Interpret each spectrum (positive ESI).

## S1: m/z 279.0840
Major (50-100%): [279.0840 [precursor]]
Moderate (15-50%): [201.0366 [C12H9OS+],262.0807 [C18H14S+•]]
Minor (0-15%): [261.0729 [C18H13S+],219.0570,251.0516,246.1040 [C18H14O+•],131.0488 [C9H7O+],125.0050 [C6H5OS+],149.0230,105.0332 [C7H5O+],204.0435,228.0914,173.0415 [C11H9S+],204.0931,237.0722,95.0494 [C6H7O+],223.0566,234.1352,222.0492,80.9482,202.0446]
Which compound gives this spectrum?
Composition C18H15OS+; not identified further. Estimated probability 0.90. Observed at 340 s.
Ranked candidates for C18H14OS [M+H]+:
- 0.06 1-(benzenesulfinyl)-2-phenylbenzene, O=S(c1ccccc1)c1ccccc1-c1ccccc1
- 0.06 1-(benzenesulfinyl)-4-phenylbenzene, O=S(c1ccccc1)c1ccc(-c2ccccc2)cc1
- 0.03 1-(benzenesulfinyl)-3-phenylbenzene, O=S(c1ccccc1)c1cccc(-c2ccccc2)c1
- 0.85 not listed

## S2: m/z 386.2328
Major (50-100%): [107.0495 [C7H7O+]]
Moderate (15-50%): [191.1067 [C12H15O2+],229.0861 [C14H13O3+],163.1119 [C11H15O+]]
Minor (0-15%): [285.1485 [C18H21O3+],312.2218,135.0441 [C8H7O2+],313.1432,201.0914,312.2545,78.0609,129.0702,257.0803,80.0949,164.8240]
Which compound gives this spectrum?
Likely formula C23H28O4 ([M+NH4]+, ion C23H32NO4+). Class: Benzene and substituted derivatives. Estimated probability 0.91. Observed at 363 s.
Ranked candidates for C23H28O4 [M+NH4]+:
- 0.12 CC(C)(C)c1cc(C=O)cc(Cc2cc(C=O)cc(C(C)(C)C)c2O)c1O
- 0.03 CC(C)(C)c1cc(Cc2ccc(OC=O)c(C(C)(C)C)c2)ccc1OC=O (in silico)
- 0.85 not listed

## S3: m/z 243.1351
Major (50-100%): [202.1085 [C10H12N5+],161.0820 [C8H9N4+],220.1191]
Moderate (15-50%): [179.0926,243.1359 [precursor]]
Minor (0-15%): [120.0555 [C6H6N3+],175.0979 [C9H11N4+],134.0713 [C7H8N3+],95.0606 [C5H7N2+],216.1250,203.1163,122.0714,136.0864,97.0760,121.0641,226.1090,104.8545]
What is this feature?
Composition C12H15N6+; not identified further. This ion alone may not settle the call. Estimated probability 0.97. Observed at 458 s.

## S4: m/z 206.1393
Major (50-100%): [148.0868 [C8H10N3+],107.0607 [C6H7N2+],165.1134 [C8H13N4+],124.0870 [C6H10N3+]]
Moderate (15-50%): [113.9639,83.0609 [C4H7N2+],206.1423 [precursor],164.1178 [C9H14N3+],189.1147 [C10H13N4+]]
Minor (0-15%): [147.0916 [C9H11N2+],114.9656,131.9743,164.0933 [C7H10N5+],123.0917 [C7H11N2+],165.1375,188.1183,164.9578,165.0762,189.1386,164.0813,163.0979 [C8H11N4+],183.0024]
What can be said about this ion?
Composition C10H16N5+; not identified further. Estimated probability 1.00. Observed at 483 s.

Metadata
Acquired on: Q Exactive
Study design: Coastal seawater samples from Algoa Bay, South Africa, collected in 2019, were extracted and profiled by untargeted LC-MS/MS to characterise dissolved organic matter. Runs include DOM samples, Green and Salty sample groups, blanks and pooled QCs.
Method: after instrument restart
Run type: blank
Study: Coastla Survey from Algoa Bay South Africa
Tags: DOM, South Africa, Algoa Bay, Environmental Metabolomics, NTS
